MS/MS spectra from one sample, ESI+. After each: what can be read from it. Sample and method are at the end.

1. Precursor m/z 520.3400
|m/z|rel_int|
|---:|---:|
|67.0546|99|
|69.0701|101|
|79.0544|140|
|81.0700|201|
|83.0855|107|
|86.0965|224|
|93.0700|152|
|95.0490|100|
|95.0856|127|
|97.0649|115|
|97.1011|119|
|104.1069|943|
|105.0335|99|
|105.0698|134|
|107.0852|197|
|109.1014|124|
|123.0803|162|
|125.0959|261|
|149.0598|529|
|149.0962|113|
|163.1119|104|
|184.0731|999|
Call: Level 3: LPC 18:2 | C26H50NO7P | [M+H]+. The chain is known only by its carbons and double bonds. Eluted at 6.0 min.
Peak formulas, by exact mass: 67.0546 C5H7+; 69.0701 C5H9+; 79.0544 C6H7+; 81.0700 C6H9+; 83.0855 C6H11+; 86.0965 C5H12N+; 93.0700 C7H9+; 95.0490 C6H7O+; 95.0856 C7H11+; 97.0649 C6H9O+; 97.1011 C7H13+; 104.1069 C5H14NO+; 105.0335 C7H5O+; 105.0698 C8H9+; 107.0852 C8H11+; 109.1014 C8H13+; 149.0598 C9H9O2+; 149.0962 C10H13O+; 163.1119 C11H15O+; 184.0731 C5H15NO4P+

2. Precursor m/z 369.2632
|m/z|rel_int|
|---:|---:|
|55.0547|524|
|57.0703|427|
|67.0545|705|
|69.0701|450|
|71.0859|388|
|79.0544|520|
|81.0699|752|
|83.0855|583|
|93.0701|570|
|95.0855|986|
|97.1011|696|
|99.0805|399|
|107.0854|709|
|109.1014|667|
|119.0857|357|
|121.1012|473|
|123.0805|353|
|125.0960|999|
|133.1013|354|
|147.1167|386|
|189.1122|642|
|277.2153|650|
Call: Ion formula C21H37O5+; adduct and structure open. Estimated probability 0.98. Eluted at 6.1 min.
Peak formulas, by exact mass: 55.0547 C4H7+; 57.0703 C4H9+; 67.0545 C5H7+; 69.0701 C5H9+; 71.0859 C5H11+; 79.0544 C6H7+; 81.0699 C6H9+; 83.0855 C6H11+; 93.0701 C7H9+; 95.0855 C7H11+; 97.1011 C7H13+; 99.0805 C6H11O+; 107.0854 C8H11+; 109.1014 C8H13+; 119.0857 C9H11+; 133.1013 C10H13+; 147.1167 C11H15+; 189.1122 C9H17O4+; 277.2153 C18H29O2+

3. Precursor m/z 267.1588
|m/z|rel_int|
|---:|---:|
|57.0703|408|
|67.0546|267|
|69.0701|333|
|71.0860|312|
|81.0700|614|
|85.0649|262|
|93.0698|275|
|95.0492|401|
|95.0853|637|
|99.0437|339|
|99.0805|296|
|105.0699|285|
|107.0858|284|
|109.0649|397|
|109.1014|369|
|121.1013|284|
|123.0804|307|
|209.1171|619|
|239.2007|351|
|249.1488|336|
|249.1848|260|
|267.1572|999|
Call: Unassigned. Eluted at 6.1 min.

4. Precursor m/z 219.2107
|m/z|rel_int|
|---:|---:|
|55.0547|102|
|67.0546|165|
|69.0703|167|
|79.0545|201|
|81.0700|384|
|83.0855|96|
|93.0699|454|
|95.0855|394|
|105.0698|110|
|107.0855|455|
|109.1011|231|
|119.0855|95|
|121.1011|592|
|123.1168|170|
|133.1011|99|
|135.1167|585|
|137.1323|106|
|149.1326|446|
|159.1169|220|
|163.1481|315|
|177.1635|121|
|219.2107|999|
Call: Ion formula C16H27+; adduct and structure open. Estimated probability 1.00. Eluted at 6.1 min.
Peak formulas, by exact mass: 55.0547 C4H7+; 67.0546 C5H7+; 69.0703 C5H9+; 79.0545 C6H7+; 81.0700 C6H9+; 83.0855 C6H11+; 93.0699 C7H9+; 95.0855 C7H11+; 105.0698 C8H9+; 107.0855 C8H11+; 109.1011 C8H13+; 119.0855 C9H11+; 123.1168 C9H15+; 133.1011 C10H13+; 135.1167 C10H15+; 137.1323 C10H17+; 149.1326 C11H17+; 163.1481 C12H19+; 177.1635 C13H21+; 219.2107 precursor

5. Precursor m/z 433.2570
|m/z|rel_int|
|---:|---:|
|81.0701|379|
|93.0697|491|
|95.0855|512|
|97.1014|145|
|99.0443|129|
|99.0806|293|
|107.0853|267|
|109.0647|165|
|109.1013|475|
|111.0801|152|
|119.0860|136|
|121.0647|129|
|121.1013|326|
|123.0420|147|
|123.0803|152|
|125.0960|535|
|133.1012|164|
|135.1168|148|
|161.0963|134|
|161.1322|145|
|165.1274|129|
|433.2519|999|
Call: Unassigned. Eluted at 6.2 min.

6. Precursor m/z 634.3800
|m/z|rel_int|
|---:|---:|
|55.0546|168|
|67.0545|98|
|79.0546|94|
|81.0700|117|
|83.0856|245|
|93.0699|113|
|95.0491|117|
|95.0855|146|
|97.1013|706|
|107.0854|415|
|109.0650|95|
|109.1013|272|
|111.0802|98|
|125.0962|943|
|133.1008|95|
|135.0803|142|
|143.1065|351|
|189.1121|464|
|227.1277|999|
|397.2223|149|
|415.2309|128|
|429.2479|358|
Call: Ion C31H56NO12+, likely [M+NH4]+ of C31H52O12; structure open. Estimated probability 0.96. Eluted at 6.2 min.
Peak formulas, by exact mass: 55.0546 C4H7+; 67.0545 C5H7+; 79.0546 C6H7+; 81.0700 C6H9+; 83.0856 C6H11+; 93.0699 C7H9+; 95.0491 C6H7O+; 95.0855 C7H11+; 97.1013 C7H13+; 107.0854 C8H11+; 109.0650 C7H9O+; 109.1013 C8H13+; 111.0802 C7H11O+; 133.1008 C10H13+; 143.1065 C8H15O2+; 189.1121 C9H17O4+; 227.1277 C12H19O4+; 397.2223 C21H33O7+; 429.2479 C22H37O8+

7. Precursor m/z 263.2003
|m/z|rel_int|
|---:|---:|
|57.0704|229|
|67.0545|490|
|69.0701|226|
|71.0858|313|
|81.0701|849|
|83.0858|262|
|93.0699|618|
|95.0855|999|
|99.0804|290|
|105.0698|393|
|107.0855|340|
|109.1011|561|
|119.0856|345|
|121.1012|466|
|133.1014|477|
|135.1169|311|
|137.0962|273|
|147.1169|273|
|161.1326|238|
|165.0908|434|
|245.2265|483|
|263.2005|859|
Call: Ion formula C17H27O2+; adduct and structure open. Estimated probability 1.00. Eluted at 6.2 min.
Peak formulas, by exact mass: 57.0704 C4H9+; 67.0545 C5H7+; 69.0701 C5H9+; 71.0858 C5H11+; 81.0701 C6H9+; 83.0858 C6H11+; 93.0699 C7H9+; 95.0855 C7H11+; 99.0804 C6H11O+; 105.0698 C8H9+; 107.0855 C8H11+; 109.1011 C8H13+; 119.0856 C9H11+; 133.1014 C10H13+; 135.1169 C10H15+; 137.0962 C9H13O+; 147.1169 C11H15+; 161.1326 C12H17+; 165.0908 C10H13O2+; 263.2005 precursor

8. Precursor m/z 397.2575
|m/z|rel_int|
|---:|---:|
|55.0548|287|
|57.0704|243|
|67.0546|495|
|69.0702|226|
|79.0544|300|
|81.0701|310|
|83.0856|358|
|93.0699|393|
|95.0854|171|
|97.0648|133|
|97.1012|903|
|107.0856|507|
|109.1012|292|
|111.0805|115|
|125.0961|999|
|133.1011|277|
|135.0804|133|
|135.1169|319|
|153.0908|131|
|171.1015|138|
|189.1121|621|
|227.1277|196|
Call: Tentative composition C22H37O6+. Estimated probability 0.64. Eluted at 6.2 min.
Peak formulas, by exact mass: 55.0548 C4H7+; 57.0704 C4H9+; 67.0546 C5H7+; 69.0702 C5H9+; 79.0544 C6H7+; 81.0701 C6H9+; 83.0856 C6H11+; 93.0699 C7H9+; 95.0854 C7H11+; 97.0648 C6H9O+; 97.1012 C7H13+; 107.0856 C8H11+; 109.1012 C8H13+; 111.0805 C7H11O+; 133.1011 C10H13+; 135.1169 C10H15+; 153.0908 C9H13O2+; 171.1015 C9H15O3+; 189.1121 C9H17O4+; 227.1277 C12H19O4+

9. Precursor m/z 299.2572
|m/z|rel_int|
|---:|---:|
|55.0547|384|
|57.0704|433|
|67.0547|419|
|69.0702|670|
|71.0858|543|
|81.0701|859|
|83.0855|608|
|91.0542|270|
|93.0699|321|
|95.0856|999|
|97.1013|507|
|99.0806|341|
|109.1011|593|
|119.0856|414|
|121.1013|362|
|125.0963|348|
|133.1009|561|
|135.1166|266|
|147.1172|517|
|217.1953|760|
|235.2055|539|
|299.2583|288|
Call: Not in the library, but it fragments like FA 18:3;O offset by +4.0313 = +H4. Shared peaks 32, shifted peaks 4. Likely C18H34O3, observed as [M+H]+. Probably four more hydrogens; the site is not known. Treat the relationship as a lead only. Eluted at 6.2 min.
Peak formulas, by exact mass: 55.0547 C4H7+; 57.0704 C4H9+; 67.0547 C5H7+; 69.0702 C5H9+; 71.0858 C5H11+; 81.0701 C6H9+; 83.0855 C6H11+; 91.0542 C7H7+; 93.0699 C7H9+; 95.0856 C7H11+; 97.1013 C7H13+; 99.0806 C6H11O+; 109.1011 C8H13+; 119.0856 C9H11+; 133.1009 C10H13+; 135.1166 C10H15+; 147.1172 C11H15+; 299.2583 precursor

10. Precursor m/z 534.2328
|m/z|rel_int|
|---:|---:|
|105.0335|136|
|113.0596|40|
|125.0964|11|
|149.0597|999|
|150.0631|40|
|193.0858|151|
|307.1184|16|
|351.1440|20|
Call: Ion C27H36NO10+, likely [M+NH4]+ of C27H32O10; structure open. Class: Benzene and substituted derivatives. Estimated probability 0.97. Eluted at 6.2 min.
Peak formulas, by exact mass: 105.0335 C7H5O+; 149.0597 C9H9O2+; 193.0858 C11H13O3+
Candidates for C27H32O10 [M+NH4]+, with the chance of each: O=C(CCCC(=O)OCCOCCOC(=O)c1ccccc1)OCCOCCOC(=O)c1ccccc1 (in silico), p=20%; other, p=80%

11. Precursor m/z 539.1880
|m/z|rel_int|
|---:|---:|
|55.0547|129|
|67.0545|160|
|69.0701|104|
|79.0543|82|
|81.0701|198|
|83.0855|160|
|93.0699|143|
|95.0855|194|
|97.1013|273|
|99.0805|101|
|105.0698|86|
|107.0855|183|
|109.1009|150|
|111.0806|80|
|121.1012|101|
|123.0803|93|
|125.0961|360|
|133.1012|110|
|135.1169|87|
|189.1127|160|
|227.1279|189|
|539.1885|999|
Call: Ion C27H32NaO10+, likely [M+Na]+ of C27H32O10; structure open. Class: Benzene and substituted derivatives. Another ion of the same compound would help confirm this. Estimated probability 0.91. Eluted at 6.2 min.
Peak formulas, by exact mass: 55.0547 C4H7+; 67.0545 C5H7+; 69.0701 C5H9+; 79.0543 C6H7+; 81.0701 C6H9+; 83.0855 C6H11+; 93.0699 C7H9+; 95.0855 C7H11+; 97.1013 C7H13+; 99.0805 C6H11O+; 105.0698 C8H9+; 107.0855 C8H11+; 109.1009 C8H13+; 111.0806 C7H11O+; 133.1012 C10H13+; 135.1169 C10H15+; 189.1127 C9H17O4+; 227.1279 C12H19O4+; 539.1885 precursor

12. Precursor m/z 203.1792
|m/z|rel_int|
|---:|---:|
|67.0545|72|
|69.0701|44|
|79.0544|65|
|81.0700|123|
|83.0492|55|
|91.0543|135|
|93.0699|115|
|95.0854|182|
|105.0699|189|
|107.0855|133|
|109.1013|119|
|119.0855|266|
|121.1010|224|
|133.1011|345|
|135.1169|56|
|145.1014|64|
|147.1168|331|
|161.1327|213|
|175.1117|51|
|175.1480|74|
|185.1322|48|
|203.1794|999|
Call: Ion formula C15H23+; adduct and structure open. Estimated probability 1.00. Eluted at 6.2 min.
Peak formulas, by exact mass: 67.0545 C5H7+; 69.0701 C5H9+; 79.0544 C6H7+; 81.0700 C6H9+; 91.0543 C7H7+; 93.0699 C7H9+; 95.0854 C7H11+; 105.0699 C8H9+; 107.0855 C8H11+; 109.1013 C8H13+; 119.0855 C9H11+; 133.1011 C10H13+; 135.1169 C10H15+; 145.1014 C11H13+; 147.1168 C11H15+; 161.1327 C12H17+; 175.1480 C13H19+; 203.1794 precursor

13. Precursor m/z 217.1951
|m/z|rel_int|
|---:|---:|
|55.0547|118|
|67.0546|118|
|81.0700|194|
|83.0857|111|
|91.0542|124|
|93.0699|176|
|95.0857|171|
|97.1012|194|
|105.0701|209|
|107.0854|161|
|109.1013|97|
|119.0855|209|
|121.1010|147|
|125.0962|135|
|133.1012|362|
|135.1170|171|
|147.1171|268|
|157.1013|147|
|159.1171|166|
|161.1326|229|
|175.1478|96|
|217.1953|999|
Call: Ion formula C16H25+; adduct and structure open. Estimated probability 1.00. Eluted at 6.3 min.
Peak formulas, by exact mass: 55.0547 C4H7+; 67.0546 C5H7+; 81.0700 C6H9+; 83.0857 C6H11+; 91.0542 C7H7+; 93.0699 C7H9+; 95.0857 C7H11+; 97.1012 C7H13+; 105.0701 C8H9+; 107.0854 C8H11+; 109.1013 C8H13+; 119.0855 C9H11+; 133.1012 C10H13+; 135.1170 C10H15+; 147.1171 C11H15+; 159.1171 C12H15+; 161.1326 C12H17+; 175.1478 C13H19+; 217.1953 precursor

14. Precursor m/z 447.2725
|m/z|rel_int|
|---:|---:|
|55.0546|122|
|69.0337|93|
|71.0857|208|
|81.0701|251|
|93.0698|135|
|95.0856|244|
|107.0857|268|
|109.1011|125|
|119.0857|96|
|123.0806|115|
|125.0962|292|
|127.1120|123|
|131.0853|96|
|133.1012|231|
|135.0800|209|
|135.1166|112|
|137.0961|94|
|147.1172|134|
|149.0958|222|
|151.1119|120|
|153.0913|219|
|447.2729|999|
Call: Tentative composition C24H40NaO6+. Another ion of the same compound would help confirm this. Estimated probability 0.73. Eluted at 6.3 min.
Peak formulas, by exact mass: 55.0546 C4H7+; 69.0337 C4H5O+; 71.0857 C5H11+; 81.0701 C6H9+; 93.0698 C7H9+; 95.0856 C7H11+; 107.0857 C8H11+; 109.1011 C8H13+; 119.0857 C9H11+; 127.1120 C8H15O+; 131.0853 C10H11+; 133.1012 C10H13+; 135.1166 C10H15+; 137.0961 C9H13O+; 147.1172 C11H15+; 149.0958 C10H13O+; 151.1119 C10H15O+; 153.0913 C9H13O2+; 447.2729 precursor

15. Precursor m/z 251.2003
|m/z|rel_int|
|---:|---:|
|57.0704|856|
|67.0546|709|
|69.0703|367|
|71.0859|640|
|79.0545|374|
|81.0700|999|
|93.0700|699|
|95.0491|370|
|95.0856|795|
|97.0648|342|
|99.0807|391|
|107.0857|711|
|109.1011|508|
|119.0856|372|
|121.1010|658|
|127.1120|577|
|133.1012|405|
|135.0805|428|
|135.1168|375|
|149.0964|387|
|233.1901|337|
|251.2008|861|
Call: Ion formula C16H27O2+; adduct and structure open. Estimated probability 1.00. Eluted at 6.3 min.
Peak formulas, by exact mass: 57.0704 C4H9+; 67.0546 C5H7+; 69.0703 C5H9+; 71.0859 C5H11+; 79.0545 C6H7+; 81.0700 C6H9+; 93.0700 C7H9+; 95.0491 C6H7O+; 95.0856 C7H11+; 97.0648 C6H9O+; 99.0807 C6H11O+; 107.0857 C8H11+; 109.1011 C8H13+; 119.0856 C9H11+; 127.1120 C8H15O+; 133.1012 C10H13+; 135.1168 C10H15+; 149.0964 C10H13O+; 233.1901 C16H25O+; 251.2008 precursor

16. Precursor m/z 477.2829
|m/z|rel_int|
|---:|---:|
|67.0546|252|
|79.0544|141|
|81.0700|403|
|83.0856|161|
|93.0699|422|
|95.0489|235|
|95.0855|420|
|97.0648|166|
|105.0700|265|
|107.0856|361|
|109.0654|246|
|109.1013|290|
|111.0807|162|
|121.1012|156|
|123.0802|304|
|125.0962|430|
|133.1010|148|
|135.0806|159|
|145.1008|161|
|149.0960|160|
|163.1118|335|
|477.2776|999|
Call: No confident match or formula. Eluted at 6.3 min.

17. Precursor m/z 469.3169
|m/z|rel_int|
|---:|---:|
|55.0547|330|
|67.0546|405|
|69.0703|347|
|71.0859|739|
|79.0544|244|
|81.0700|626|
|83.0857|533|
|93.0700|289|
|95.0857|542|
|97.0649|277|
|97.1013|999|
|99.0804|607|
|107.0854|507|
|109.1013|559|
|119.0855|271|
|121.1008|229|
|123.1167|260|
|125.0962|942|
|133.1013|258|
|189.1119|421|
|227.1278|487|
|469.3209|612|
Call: Not annotated. Eluted at 6.3 min.

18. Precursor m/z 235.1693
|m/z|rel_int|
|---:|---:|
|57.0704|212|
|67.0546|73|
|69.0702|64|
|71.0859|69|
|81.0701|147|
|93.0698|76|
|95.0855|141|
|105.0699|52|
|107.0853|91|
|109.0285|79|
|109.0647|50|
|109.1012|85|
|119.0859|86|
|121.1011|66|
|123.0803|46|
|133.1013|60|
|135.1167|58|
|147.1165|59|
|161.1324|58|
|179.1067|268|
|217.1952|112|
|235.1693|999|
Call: Ion C15H23O2+, likely [M+H]+ of C15H22O2; structure open. Estimated probability 0.95. Eluted at 6.3 min.
Peak formulas, by exact mass: 57.0704 C4H9+; 67.0546 C5H7+; 69.0702 C5H9+; 71.0859 C5H11+; 81.0701 C6H9+; 93.0698 C7H9+; 95.0855 C7H11+; 105.0699 C8H9+; 107.0853 C8H11+; 109.0285 C6H5O2+; 109.0647 C7H9O+; 109.1012 C8H13+; 119.0859 C9H11+; 133.1013 C10H13+; 135.1167 C10H15+; 147.1165 C11H15+; 161.1324 C12H17+; 179.1067 C11H15O2+; 235.1693 precursor
Candidates for C15H22O2 [M+H]+, with the chance of each: 3,5-Ditert-butyl-4-hydroxybenzaldehyde, CC(C)(C)c1cc(C=O)cc(C(C)(C)C)c1O, p=22%; 3,5-Di-tert-butylsalicylaldehyde, CC(C)(C)c1cc(C=O)c(O)c(C(C)(C)C)c1, p=13%; 3,5-Di-tert-butylbenzoic acid, CC(C)(C)c1cc(C(=O)O)cc(C(C)(C)C)c1, p=4%; other, p=61%

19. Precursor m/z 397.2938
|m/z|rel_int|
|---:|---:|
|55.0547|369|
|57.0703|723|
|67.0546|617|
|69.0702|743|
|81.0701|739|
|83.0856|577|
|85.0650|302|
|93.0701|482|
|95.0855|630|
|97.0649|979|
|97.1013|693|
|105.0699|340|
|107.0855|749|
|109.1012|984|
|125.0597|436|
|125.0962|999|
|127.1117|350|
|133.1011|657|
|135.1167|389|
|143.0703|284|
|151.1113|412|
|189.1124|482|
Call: Tentative composition C23H41O5+. Estimated probability 0.83. Eluted at 6.3 min.
Peak formulas, by exact mass: 55.0547 C4H7+; 57.0703 C4H9+; 67.0546 C5H7+; 69.0702 C5H9+; 81.0701 C6H9+; 83.0856 C6H11+; 85.0650 C5H9O+; 93.0701 C7H9+; 95.0855 C7H11+; 97.0649 C6H9O+; 97.1013 C7H13+; 105.0699 C8H9+; 107.0855 C8H11+; 109.1012 C8H13+; 125.0597 C7H9O2+; 127.1117 C8H15O+; 133.1011 C10H13+; 135.1167 C10H15+; 143.0703 C7H11O3+; 151.1113 C10H15O+; 189.1124 C9H17O4+

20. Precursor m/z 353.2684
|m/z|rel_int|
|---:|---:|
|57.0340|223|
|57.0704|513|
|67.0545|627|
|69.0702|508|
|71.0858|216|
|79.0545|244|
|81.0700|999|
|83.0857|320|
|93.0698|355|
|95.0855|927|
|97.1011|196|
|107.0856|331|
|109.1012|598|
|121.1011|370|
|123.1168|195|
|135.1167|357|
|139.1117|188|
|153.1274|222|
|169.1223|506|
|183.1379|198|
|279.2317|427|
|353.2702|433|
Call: Ion formula C21H37O4+; adduct and structure open. Estimated probability 1.00. Eluted at 6.4 min.
Peak formulas, by exact mass: 57.0340 C3H5O+; 57.0704 C4H9+; 67.0545 C5H7+; 69.0702 C5H9+; 71.0858 C5H11+; 79.0545 C6H7+; 81.0700 C6H9+; 83.0857 C6H11+; 93.0698 C7H9+; 95.0855 C7H11+; 97.1011 C7H13+; 107.0856 C8H11+; 109.1012 C8H13+; 123.1168 C9H15+; 135.1167 C10H15+; 139.1117 C9H15O+; 153.1274 C10H17O+; 169.1223 C10H17O2+; 183.1379 C11H19O2+; 279.2317 C18H31O2+; 353.2702 precursor

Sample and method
Source: Homo sapiens
MS platform: Q Exactive
Preparation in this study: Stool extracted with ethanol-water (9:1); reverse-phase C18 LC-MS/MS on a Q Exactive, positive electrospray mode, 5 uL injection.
Time: visit 2
Extract: ethanol-water (9:1)
Treatment: sleep restriction/sleep loss
Method: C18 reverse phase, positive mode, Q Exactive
Material: stool
Data set: ONR Primary - Stool
Accession: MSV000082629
